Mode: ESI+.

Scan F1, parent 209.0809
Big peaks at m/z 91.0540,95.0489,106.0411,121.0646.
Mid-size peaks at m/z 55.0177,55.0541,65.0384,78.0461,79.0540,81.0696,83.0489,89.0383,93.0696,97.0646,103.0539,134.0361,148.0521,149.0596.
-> Ion formula C11H13O4+; adduct and structure open. Confidence 1.00. Observed at 4.6 min.
Peak assignments: 55.0177 C3H3O+; 55.0541 C4H7+; 65.0384 C5H5+; 78.0461 C6H6+•; 79.0540 C6H7+; 81.0696 C6H9+; 83.0489 C5H7O+; 89.0383 C7H5+; 91.0540 C7H7+; 93.0696 C7H9+; 95.0489 C6H7O+; 97.0646 C6H9O+; 103.0539 C8H7+; 106.0411 C7H6O+•; 121.0646 C8H9O+ (loss of C3H4O3); 134.0361 C8H6O2+•; 148.0521 C9H8O2+•; 149.0596 C9H9O2+ (loss of C2H4O2)

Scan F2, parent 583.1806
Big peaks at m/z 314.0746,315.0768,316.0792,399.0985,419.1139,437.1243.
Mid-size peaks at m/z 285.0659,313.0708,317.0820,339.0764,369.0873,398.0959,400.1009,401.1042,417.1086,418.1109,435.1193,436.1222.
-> Unknown. Observed at 4.5 min.

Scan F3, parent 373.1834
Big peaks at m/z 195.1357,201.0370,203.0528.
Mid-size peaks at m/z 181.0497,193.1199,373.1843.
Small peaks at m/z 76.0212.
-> C16H30NaO8+; most likely C16H30O8 as [M+Na]+. No structure assigned. Likely class: Fatty Acyls. Confidence 0.99. Observed at 3.4 min.
Peak assignments: 181.0497 C9H9O4+; 193.1199 C10H18NaO2+; 195.1357 C10H20NaO2+; 201.0370 C6H10NaO6+; 203.0528 C6H12NaO6+; 373.1843 C16H30NaO8+ (precursor)

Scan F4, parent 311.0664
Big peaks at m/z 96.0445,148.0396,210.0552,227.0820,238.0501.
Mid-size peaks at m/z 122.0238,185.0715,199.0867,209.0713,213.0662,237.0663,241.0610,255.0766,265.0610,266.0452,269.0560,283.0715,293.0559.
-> C16H11N2O5+; most likely C16H10N2O5 as [M+H]+. No structure assigned. Confidence 0.77. Observed at 2.9 min.
Peak assignments: 122.0238 C6H4NO2+; 148.0396 C8H6NO2+; 209.0713 C13H9N2O+; 210.0552 C13H8NO2+; 213.0662 C12H9N2O2+ (loss of C4H2O3); 227.0820 C13H11N2O2+ (loss of C3O3); 237.0663 C14H9N2O2+ (loss of C2H2O3); 238.0501 C14H8NO3+ (loss of C2H3NO2); 241.0610 C13H9N2O3+ (loss of C3H2O2); 255.0766 C14H11N2O3+ (loss of C2O2); 265.0610 C15H9N2O3+ (loss of CH2O2); 266.0452 C15H8NO4+ (loss of CH3NO); 269.0560 C14H9N2O4+ (loss of C2H2O); 283.0715 C15H11N2O4+ (loss of CO); 293.0559 C16H9N2O4+ (loss of H2O)

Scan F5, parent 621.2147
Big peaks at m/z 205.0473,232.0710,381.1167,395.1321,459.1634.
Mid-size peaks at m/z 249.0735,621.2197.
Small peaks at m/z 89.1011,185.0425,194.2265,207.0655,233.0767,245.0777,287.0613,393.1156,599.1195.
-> C28H38NaO14+; most likely C28H38O14 as [M+Na]+. No structure assigned. Likely class: Lignan glycosides. Confidence 0.98. Observed at 4.3 min.
Peak assignments: 185.0425 C6H10NaO5+; 205.0473 C9H10NaO4+; 207.0655 C11H11O4+; 232.0710 C11H13NaO4+•; 245.0777 C12H14NaO4+; 249.0735 C11H14NaO5+; 287.0613 C8H15O11+; 381.1167 C18H21O9+; 393.1156 C17H22NaO9+; 621.2197 C28H38NaO14+ (precursor)
Possible structures for C28H38O14 [M+Na]+ (probability): COc1cc(C=CCO)cc(OC)c1OC(CO)C(O)c1cc(OC)c(OC2OC(CO)C(O)C(O)C2O)c(OC)c1: 0.44; COc1cc(C(O)C(COC2OC(CO)C(O)C(O)C2O)Oc2c(OC)cc(CC=CO)cc2OC)cc(OC)c1O: 0.04; COc1cc(OC(CO)C(O)c2cc(OC)c(OC3OC(CO)C(O)C(O)C3O)c(OC)c2)c(OC)cc1C=CCO: 0.04; not listed: 0.48

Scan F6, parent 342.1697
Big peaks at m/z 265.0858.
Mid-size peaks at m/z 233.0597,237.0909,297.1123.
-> Ion formula C20H24NO4+; adduct and structure open. Likely class: Aporphines. Confidence 0.99. Observed at 4.3 min.
Peak assignments: 237.0909 C16H13O2+; 265.0858 C17H13O3+ (loss of C3H11NO); 297.1123 C18H17O4+ (loss of C2H7N)

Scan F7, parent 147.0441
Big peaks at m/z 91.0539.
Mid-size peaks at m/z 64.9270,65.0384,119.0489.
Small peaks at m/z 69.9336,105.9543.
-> Ion formula C9H7O2+; adduct and structure open. Confidence 1.00. Observed at 3.6 min.
Peak assignments: 65.0384 C5H5+ (loss of C4H2O2); 91.0539 C7H7+ (loss of C2O2); 119.0489 C8H7O+ (loss of CO)

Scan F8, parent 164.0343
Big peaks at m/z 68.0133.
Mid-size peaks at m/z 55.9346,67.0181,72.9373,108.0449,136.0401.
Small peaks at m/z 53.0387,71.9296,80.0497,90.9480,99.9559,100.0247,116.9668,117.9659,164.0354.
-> Ion formula C8H6NO3+; adduct and structure open. Confidence 0.92. Observed at 3.0 min.
Peak assignments: 67.0181 C4H3O+ (loss of C4H3NO2); 68.0133 C3H2NO+ (loss of C5H4O2); 80.0497 C5H6N+ (loss of C3O3); 108.0449 C6H6NO+ (loss of C2O2); 136.0401 C7H6NO2+ (loss of CO); 164.0354 C8H6NO3+ (precursor)

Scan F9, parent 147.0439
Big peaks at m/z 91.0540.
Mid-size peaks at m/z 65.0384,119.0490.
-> Ion formula C9H7O2+; adduct and structure open. May be an in-source fragment. Confidence 1.00. Observed at 3.8 min.
Peak assignments: 65.0384 C5H5+ (loss of C4H2O2); 91.0540 C7H7+ (loss of C2O2); 119.0490 C8H7O+ (loss of CO)

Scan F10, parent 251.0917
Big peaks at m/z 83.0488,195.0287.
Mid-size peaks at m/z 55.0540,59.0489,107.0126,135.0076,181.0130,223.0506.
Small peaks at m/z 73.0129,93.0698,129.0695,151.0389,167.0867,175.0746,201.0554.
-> C13H15O5+; most likely C13H14O5 as [M+H]+. No structure assigned. Confidence 0.93. Observed at 3.1 min.
Peak assignments: 55.0540 C4H7+; 59.0489 C3H7O+; 83.0488 C5H7O+; 93.0698 C7H9+; 129.0695 C10H9+; 151.0389 C8H7O3+; 175.0746 C11H11O2+ (loss of C2H4O3); 181.0130 C8H5O5+ (loss of C5H10); 195.0287 C9H7O5+ (loss of C4H8)
Possible structures for C13H14O5 [M+H]+ (probability): Cyclolanceaefolic acid methyl ester, COC(=O)c1cc(O)c2c(c1)C(=O)CC(C)(C)O2: 0.17; lanceaefolic acid methyl ester, COC(=O)c1cc(O)c(O)c(C(=O)C=C(C)C)c1: 0.09; COC(=O)c1cc(O)cc2c1C(=O)CC(C)(C)O2: 0.08; not listed: 0.66

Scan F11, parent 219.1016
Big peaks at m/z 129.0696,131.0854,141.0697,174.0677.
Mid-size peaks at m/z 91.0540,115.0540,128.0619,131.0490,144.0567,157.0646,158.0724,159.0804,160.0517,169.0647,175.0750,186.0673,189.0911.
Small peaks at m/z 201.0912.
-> Ion formula C13H15O3+; adduct and structure open. Confidence 1.00. Observed at 4.4 min.
Peak assignments: 91.0540 C7H7+; 115.0540 C9H7+; 128.0619 C10H8+•; 129.0696 C10H9+ (loss of C3H6O3); 131.0490 C9H7O+ (loss of C4H8O2); 131.0854 C10H11+ (loss of C3H4O3); 141.0697 C11H9+ (loss of C2H6O3); 144.0567 C10H8O+•; 157.0646 C11H9O+ (loss of C2H6O2); 158.0724 C11H10O+•; 159.0804 C11H11O+ (loss of C2H4O2); 160.0517 C10H8O2+•; 169.0647 C12H9O+ (loss of CH6O2); 174.0677 C11H10O2+•; 175.0750 C11H11O2+ (loss of C2H4O); 186.0673 C12H10O2+•; 189.0911 C12H13O2+ (loss of CH2O); 201.0912 C13H13O2+ (loss of H2O)

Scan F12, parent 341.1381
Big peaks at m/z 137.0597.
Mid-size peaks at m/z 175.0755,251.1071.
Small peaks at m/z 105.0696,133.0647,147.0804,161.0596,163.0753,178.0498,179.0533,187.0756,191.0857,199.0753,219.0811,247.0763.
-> Ion formula C20H21O5+; adduct and structure open. Confidence 1.00. Observed at 4.1 min.
Peak assignments: 105.0696 C8H9+; 133.0647 C9H9O+; 137.0597 C8H9O2+; 147.0804 C10H11O+; 161.0596 C10H9O2+; 163.0753 C10H11O2+; 175.0755 C11H11O2+; 187.0756 C12H11O2+; 191.0857 C15H11+; 199.0753 C13H11O2+; 251.1071 C17H15O2+ (loss of C3H6O3)

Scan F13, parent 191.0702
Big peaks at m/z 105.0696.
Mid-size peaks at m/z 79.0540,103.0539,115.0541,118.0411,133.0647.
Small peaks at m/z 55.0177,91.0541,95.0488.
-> Ion formula C11H11O3+; adduct and structure open. Confidence 1.00. Observed at 4.4 min.
Peak assignments: 55.0177 C3H3O+; 79.0540 C6H7+; 91.0541 C7H7+; 95.0488 C6H7O+ (loss of C5H4O2); 103.0539 C8H7+ (loss of C3H4O3); 105.0696 C8H9+ (loss of C3H2O3); 115.0541 C9H7+ (loss of C2H4O3); 118.0411 C8H6O+•; 133.0647 C9H9O+ (loss of C2H2O2)

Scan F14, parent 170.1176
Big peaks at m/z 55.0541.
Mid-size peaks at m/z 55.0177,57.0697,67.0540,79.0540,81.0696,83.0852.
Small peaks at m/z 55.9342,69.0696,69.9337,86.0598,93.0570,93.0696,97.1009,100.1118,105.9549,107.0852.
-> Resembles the [M+H-H2O]+ spectrum of Azelaic acid (O=C(O)CCCCCCCC(=O)O, m/z 171.1016); the precursor differs by +HN -O. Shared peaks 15, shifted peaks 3. That gives C9H16NO2+. Most simply O replaced by NH (such as acid to amide), position undetermined. The link is tentative. Observed at 4.2 min.
Peak assignments: 55.0177 C3H3O+; 55.0541 C4H7+; 67.0540 C5H7+; 69.0696 C5H9+; 79.0540 C6H7+ (loss of C3H9NO2); 81.0696 C6H9+ (loss of C3H7NO2); 83.0852 C6H11+ (loss of C3H5NO2); 86.0598 C4H8NO+ (loss of C5H8O); 93.0696 C7H9+ (loss of C2H7NO2); 97.1009 C7H13+ (loss of C2H3NO2); 100.1118 C6H14N+ (loss of C3H2O2); 107.0852 C8H11+ (loss of CH5NO2)

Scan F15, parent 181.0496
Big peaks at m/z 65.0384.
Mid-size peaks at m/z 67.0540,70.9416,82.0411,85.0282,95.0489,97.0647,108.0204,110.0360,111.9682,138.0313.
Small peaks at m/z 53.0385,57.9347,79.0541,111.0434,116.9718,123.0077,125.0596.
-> Ion formula C9H9O4+; adduct and structure open. Likely class: Benzene and substituted derivatives. May be an in-source fragment. Confidence 1.00. Observed at 3.5 min.
Peak assignments: 53.0385 C4H5+; 65.0384 C5H5+; 67.0540 C5H7+; 79.0541 C6H7+; 85.0282 C4H5O2+ (loss of C5H4O2); 95.0489 C6H7O+ (loss of C3H2O3); 97.0647 C6H9O+ (loss of C3O3); 108.0204 C6H4O2+•; 110.0360 C6H6O2+•; 111.0434 C6H7O2+ (loss of C3H2O2); 125.0596 C7H9O2+ (loss of C2O2); 138.0313 C7H6O3+•

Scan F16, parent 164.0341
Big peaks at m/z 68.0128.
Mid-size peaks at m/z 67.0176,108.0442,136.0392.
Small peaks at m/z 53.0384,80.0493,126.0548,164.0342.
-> Ion formula C8H6NO3+; adduct and structure open. Confidence 1.00. Observed at 3.1 min.
Peak assignments: 67.0176 C4H3O+ (loss of C4H3NO2); 68.0128 C3H2NO+ (loss of C5H4O2); 80.0493 C5H6N+ (loss of C3O3); 108.0442 C6H6NO+ (loss of C2O2); 136.0392 C7H6NO2+ (loss of CO); 164.0342 C8H6NO3+ (precursor)

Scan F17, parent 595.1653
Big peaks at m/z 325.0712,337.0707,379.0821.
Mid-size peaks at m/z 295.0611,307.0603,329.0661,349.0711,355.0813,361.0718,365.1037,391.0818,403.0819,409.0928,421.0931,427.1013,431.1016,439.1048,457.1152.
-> Level 2: Vicenin 2 | C27H30O15 | [M+H]+ | O=c1cc(-c2ccc(O)cc2)oc2c(C3OC(CO)C(O)C(O)C3O)c(O)c(C3OC(CO)C(O)C(O)C3O)c(O)c12. (Flavonoids). Observed at 4.1 min.
Peak assignments: 307.0603 C18H11O5+; 325.0712 C18H13O6+; 337.0707 C19H13O6+; 355.0813 C19H15O7+; 427.1013 C22H19O9+

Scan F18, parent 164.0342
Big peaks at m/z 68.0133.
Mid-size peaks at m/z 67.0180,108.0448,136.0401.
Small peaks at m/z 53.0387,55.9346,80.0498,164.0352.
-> Ion formula C8H6NO3+; adduct and structure open. Confidence 1.00. Observed at 3.1 min.
Peak assignments: 67.0180 C4H3O+ (loss of C4H3NO2); 68.0133 C3H2NO+ (loss of C5H4O2); 80.0498 C5H6N+ (loss of C3O3); 108.0448 C6H6NO+ (loss of C2O2); 164.0352 C8H6NO3+ (precursor)

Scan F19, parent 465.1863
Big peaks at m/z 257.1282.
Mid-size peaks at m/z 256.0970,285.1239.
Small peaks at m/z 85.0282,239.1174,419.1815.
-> Level 4: C22H28N2O9 | [M+H]+. Observed at 3.2 min.
Peak assignments: 85.0282 C4H5O2+; 239.1174 C15H15N2O+; 256.0970 C15H14NO3+; 257.1282 C15H17N2O2+; 285.1239 C16H17N2O3+; 419.1815 C21H27N2O7+ (loss of CH2O2)

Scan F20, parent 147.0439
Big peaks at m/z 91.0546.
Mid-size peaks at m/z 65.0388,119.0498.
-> Ion formula C9H7O2+; adduct and structure open. May be an in-source fragment. Confidence 1.00. Observed at 4.3 min.
Peak assignments: 65.0388 C5H5+ (loss of C4H2O2); 91.0546 C7H7+ (loss of C2O2); 119.0498 C8H7O+ (loss of CO)

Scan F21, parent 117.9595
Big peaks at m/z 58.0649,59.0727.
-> No annotation. Observed at 4.3 min.

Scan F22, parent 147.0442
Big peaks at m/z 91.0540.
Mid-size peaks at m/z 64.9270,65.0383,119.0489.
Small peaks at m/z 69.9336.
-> Ion formula C9H7O2+; adduct and structure open. Confidence 1.00. Observed at 3.4 min.
Peak assignments: 65.0383 C5H5+ (loss of C4H2O2); 91.0540 C7H7+ (loss of C2O2); 119.0489 C8H7O+ (loss of CO)

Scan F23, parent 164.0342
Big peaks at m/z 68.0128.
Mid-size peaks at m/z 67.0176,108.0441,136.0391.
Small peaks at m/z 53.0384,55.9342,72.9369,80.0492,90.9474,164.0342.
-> Ion formula C8H6NO3+; adduct and structure open. Confidence 1.00. Observed at 3.1 min.
Peak assignments: 67.0176 C4H3O+ (loss of C4H3NO2); 68.0128 C3H2NO+ (loss of C5H4O2); 80.0492 C5H6N+ (loss of C3O3); 108.0441 C6H6NO+ (loss of C2O2); 136.0391 C7H6NO2+ (loss of CO); 164.0342 C8H6NO3+ (precursor)

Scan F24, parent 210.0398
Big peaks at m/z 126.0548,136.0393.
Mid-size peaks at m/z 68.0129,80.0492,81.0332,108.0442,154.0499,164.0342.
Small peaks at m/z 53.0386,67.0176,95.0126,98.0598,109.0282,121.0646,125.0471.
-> C9H8NO5+; most likely C9H7NO5 as [M+H]+. No structure assigned. Confidence 0.75. Observed at 3.1 min.
Peak assignments: 53.0386 C4H5+; 67.0176 C4H3O+; 68.0129 C3H2NO+; 80.0492 C5H6N+; 81.0332 C5H5O+; 95.0126 C5H3O2+; 108.0442 C6H6NO+; 109.0282 C6H5O2+; 126.0548 C6H8NO2+ (loss of C3O3); 136.0393 C7H6NO2+ (loss of C2H2O3); 154.0499 C7H8NO3+ (loss of C2O2); 164.0342 C8H6NO3+ (loss of CH2O2)

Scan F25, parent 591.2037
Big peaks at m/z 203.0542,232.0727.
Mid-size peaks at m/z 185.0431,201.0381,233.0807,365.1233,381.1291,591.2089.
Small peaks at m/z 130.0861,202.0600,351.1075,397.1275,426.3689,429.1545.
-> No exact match. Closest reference: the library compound, COc1ccc(C(OC2OC(CO)C(O)C(O)C2O)C(CO)Oc2ccc(C=CCO)cc2OC)cc1O ([M+Na]+ 561.1942), shifted by +30.0106 (+CH2O). (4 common, 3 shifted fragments) Formula C27H36O13, [M+Na]+. Treat the relationship as a lead only. Observed at 4.5 min.
Peak assignments: 185.0431 C8H9O5+; 201.0381 C8H9O6+; 203.0542 C8H11O6+; 232.0727 C13H12O4+•; 365.1233 C18H21O8+; 381.1291 C20H22NaO6+; 591.2089 C27H36NaO13+ (precursor)

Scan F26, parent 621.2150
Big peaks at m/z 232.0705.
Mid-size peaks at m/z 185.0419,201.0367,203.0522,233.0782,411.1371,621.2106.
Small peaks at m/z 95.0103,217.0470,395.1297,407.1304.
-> C28H38NaO14+; most likely C28H38O14 as [M+Na]+. No structure assigned. Confidence 0.99. Observed at 4.6 min.
Peak assignments: 95.0103 C3H4NaO2+; 185.0419 C6H10NaO5+; 201.0367 C6H10NaO6+; 203.0522 C6H12NaO6+; 217.0470 C10H10NaO4+; 232.0705 C11H13NaO4+•; 233.0782 C11H14NaO4+; 395.1297 C17H24NaO9+; 407.1304 C18H24NaO9+; 621.2106 C28H38NaO14+ (precursor)
Possible structures for C28H38O14 [M+Na]+ (probability): COc1cc(C(OC2OC(CO)C(O)C(O)C2O)C(CO)Oc2c(OC)cc(C=CCO)cc2OC)cc(OC)c1O: 0.49; COc1cc(C(O)C(COC2OC(CO)C(O)C(O)C2O)Oc2c(OC)cc(CC=CO)cc2OC)cc(OC)c1O: 0.10; COc1cc(C(O)C(COC2C(O)OC(CO)C(O)C2O)Oc2c(OC)cc(C=CCO)cc2OC)cc(OC)c1O: 0.04; not listed: 0.37

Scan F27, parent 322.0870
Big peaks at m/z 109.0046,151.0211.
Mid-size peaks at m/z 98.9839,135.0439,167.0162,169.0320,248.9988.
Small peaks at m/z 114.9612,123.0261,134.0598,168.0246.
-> Not annotated. Observed at 4.0 min.

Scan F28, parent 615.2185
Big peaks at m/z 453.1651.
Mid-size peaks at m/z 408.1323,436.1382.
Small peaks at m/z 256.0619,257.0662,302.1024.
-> Unassigned. Observed at 3.0 min.

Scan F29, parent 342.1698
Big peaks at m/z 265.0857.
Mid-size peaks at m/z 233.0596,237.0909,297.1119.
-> Ion formula C20H24NO4+; adduct and structure open. Likely class: Aporphines. Confidence 0.99. Observed at 4.2 min.
Peak assignments: 237.0909 C16H13O2+; 265.0857 C17H13O3+ (loss of C3H11NO); 297.1119 C18H17O4+ (loss of C2H7N)

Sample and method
Source: Piper
Mass spectrometer: Orbitrap ID-X
Preparation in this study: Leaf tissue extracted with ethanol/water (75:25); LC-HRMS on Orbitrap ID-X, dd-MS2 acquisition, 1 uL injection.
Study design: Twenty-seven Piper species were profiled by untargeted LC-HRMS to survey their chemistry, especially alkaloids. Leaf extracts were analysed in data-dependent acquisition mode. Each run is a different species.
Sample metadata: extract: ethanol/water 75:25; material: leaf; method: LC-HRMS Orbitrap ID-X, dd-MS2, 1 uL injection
Title: Piper Plants LC-HRMS Screening
Keywords: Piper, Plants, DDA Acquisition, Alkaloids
